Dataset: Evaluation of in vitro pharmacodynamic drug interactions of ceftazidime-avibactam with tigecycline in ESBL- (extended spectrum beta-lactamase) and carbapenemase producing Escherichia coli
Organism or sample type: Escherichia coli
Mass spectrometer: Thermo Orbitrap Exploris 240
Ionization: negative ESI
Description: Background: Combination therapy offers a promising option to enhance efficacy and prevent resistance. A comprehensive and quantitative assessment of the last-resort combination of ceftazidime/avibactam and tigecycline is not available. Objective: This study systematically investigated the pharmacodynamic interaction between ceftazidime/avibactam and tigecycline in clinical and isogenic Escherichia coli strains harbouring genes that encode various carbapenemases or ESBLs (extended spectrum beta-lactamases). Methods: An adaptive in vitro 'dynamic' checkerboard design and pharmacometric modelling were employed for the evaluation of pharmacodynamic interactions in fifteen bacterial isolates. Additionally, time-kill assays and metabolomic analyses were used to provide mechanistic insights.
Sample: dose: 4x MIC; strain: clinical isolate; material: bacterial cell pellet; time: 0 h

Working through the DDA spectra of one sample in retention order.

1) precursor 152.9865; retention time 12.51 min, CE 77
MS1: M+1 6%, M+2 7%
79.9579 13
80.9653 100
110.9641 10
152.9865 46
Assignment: Ion C3H5O5S-, likely [M-H]- of C3H6O5S; structure open. Class: Organic sulfonic acids and derivatives.
Structure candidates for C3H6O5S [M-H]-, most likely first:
  28% 2-oxopropyl hydrogen sulfate, CC(=O)COS(=O)(=O)O
  12% 3-Sulfopropanoic acid, O=C(O)CCS(=O)(=O)O
  10% 3-sulfolactaldehyde, O=CC(O)CS(=O)(=O)O
  4% 2-methoxy-2-oxoethanesulfonic acid, COC(=O)CS(=O)(=O)O
  46% not listed
Peaks:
  80.9653 HO3S- (loss of C3H4O2)
  152.9865 C3H5O5S- precursor

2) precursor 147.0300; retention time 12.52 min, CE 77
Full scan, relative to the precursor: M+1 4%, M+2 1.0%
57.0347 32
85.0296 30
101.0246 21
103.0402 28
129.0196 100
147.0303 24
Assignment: 2-Hydroxyglutaric acid, C5H8O5, [M-H]-, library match (level 2). SMILES O=C(O)CCC(O)C(=O)O The isomer 3-Hydroxyglutaric acid (O=C(O)CC(O)CC(=O)O) fits about as well. Class: Hydroxy acids and derivatives.
Peaks:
  57.0347 C3H5O- (loss of C2H2O4)
  85.0296 C4H5O2- (loss of CH2O3)
  101.0246 C4H5O3- (loss of CH2O2)
  103.0402 C4H7O3- (loss of CO2)
  129.0196 C5H5O4- (loss of H2O)
  147.0303 C5H7O5- precursor

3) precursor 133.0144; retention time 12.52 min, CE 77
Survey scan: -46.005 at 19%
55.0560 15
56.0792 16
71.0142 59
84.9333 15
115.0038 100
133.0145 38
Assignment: Composition C4H5O5-; not identified further.
Peaks:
  71.0142 C3H3O2- (loss of CH2O3)
  115.0038 C4H3O4- (loss of H2O)
  133.0145 C4H5O5- precursor

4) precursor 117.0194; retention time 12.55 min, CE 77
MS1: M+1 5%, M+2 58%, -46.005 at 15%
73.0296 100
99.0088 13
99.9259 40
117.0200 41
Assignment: Composition C4H5O4-; not identified further.
Peaks:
  73.0296 C3H5O2- (loss of CO2)
  99.0088 C4H3O3- (loss of H2O)
  117.0200 C4H5O4- precursor

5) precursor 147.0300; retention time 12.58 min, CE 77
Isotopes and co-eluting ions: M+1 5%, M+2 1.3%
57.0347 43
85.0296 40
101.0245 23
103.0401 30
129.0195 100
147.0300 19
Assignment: C5H8O5, seen as [M-H]-. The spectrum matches 2-Hydroxyglutaric acid, O=C(O)CCC(O)C(=O)O (MSI level 2). The isomer 3-Hydroxyglutaric acid (O=C(O)CC(O)CC(=O)O) fits about as well. (Organic acids and derivatives > Hydroxy acids and derivatives).
Peaks:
  57.0347 C3H5O- (loss of C2H2O4)
  85.0296 C4H5O2- (loss of CH2O3)
  101.0245 C4H5O3- (loss of CH2O2)
  103.0401 C4H7O3- (loss of CO2)
  129.0195 C5H5O4- (loss of H2O)
  147.0300 C5H7O5- precursor

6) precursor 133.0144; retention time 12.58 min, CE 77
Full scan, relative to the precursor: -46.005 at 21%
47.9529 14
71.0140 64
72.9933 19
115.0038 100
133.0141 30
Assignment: Composition C4H5O5-; not identified further.
Peaks:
  71.0140 C3H3O2- (loss of CH2O3)
  72.9933 C2HO3- (loss of C2H4O2)
  115.0038 C4H3O4- (loss of H2O)
  133.0141 C4H5O5- precursor

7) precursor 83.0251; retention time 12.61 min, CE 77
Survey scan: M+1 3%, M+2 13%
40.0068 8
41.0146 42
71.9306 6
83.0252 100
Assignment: Ion C3H3N2O-, likely [M-H]- of C3H4N2O; structure open.

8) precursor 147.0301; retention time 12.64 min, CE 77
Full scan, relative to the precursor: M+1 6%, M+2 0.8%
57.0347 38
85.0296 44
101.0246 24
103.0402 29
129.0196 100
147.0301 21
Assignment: C5H8O5, seen as [M-H]-. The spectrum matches 2-Hydroxyglutaric acid, O=C(O)CCC(O)C(=O)O (MSI level 2). The isomer 3-Hydroxyglutaric acid (O=C(O)CC(O)CC(=O)O) fits about as well. (Hydroxy acids and derivatives).
Peaks:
  57.0347 C3H5O- (loss of C2H2O4)
  85.0296 C4H5O2- (loss of CH2O3)
  101.0246 C4H5O3- (loss of CH2O2)
  103.0402 C4H7O3- (loss of CO2)
  129.0196 C5H5O4- (loss of H2O)
  147.0301 C5H7O5- precursor
